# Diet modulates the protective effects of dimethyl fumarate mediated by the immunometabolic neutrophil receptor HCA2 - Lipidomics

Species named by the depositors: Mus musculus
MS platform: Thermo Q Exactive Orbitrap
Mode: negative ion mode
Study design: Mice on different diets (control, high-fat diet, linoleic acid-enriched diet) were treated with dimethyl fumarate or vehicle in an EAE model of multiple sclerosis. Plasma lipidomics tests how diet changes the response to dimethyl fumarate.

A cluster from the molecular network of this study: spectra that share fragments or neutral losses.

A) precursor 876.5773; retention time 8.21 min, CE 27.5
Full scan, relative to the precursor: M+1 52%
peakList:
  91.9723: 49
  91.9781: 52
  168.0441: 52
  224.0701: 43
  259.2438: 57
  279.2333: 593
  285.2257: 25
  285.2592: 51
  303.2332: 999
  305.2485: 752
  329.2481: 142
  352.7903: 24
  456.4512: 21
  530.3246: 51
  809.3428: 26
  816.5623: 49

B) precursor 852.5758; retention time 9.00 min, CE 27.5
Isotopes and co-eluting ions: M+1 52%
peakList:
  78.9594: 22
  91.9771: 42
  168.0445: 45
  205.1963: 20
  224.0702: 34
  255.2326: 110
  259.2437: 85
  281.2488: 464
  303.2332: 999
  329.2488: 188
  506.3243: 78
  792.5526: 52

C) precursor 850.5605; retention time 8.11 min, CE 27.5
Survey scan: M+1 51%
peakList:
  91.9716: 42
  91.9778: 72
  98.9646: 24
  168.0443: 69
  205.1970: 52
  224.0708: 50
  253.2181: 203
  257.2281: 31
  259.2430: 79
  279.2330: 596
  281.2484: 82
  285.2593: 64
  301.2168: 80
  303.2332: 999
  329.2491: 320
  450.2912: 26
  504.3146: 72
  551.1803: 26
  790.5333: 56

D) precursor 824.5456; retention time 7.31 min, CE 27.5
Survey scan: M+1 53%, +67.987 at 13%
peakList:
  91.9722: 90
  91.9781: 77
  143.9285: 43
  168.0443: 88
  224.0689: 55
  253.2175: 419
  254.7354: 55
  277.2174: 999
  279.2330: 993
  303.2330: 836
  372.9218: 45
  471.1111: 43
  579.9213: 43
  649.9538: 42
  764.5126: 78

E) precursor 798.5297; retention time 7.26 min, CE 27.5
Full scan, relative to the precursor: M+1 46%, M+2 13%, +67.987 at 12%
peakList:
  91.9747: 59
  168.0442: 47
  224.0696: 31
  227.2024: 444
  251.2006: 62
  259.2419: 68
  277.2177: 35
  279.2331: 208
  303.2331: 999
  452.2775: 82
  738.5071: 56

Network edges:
A - B: 24.0015 (+C2)
A - E: 78.0476 (+C6H6)
A - C: 26.0168 (+C2H2)
A - D: 52.0317 (+C4H4)

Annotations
A: Head-group and chain ions give phosphatidylcholine: PC 20:3_20:4, C48H82NO8P, [M+HCOO]-.
B: [M+HCOO]- of PC 18:1_20:4, C46H82NO8P (rule-based lipid annotation).
E: [M+HCOO]- of PC 14:0_20:4, C42H76NO8P (rule-based lipid annotation).
C: Fragment formulas: 329.2491 C22H33O2-, 303.2332 C20H31O2-, 301.2168 C20H29O2-, 281.2484 C18H33O2-, 279.2330 C18H31O2-, 253.2181 C16H29O2-. Ion C47H81NO10P-, likely [M+HCOO]- of C46H80NO8P; structure open.
D: [M+HCOO]- of PC 36:5, C44H78NO8P.
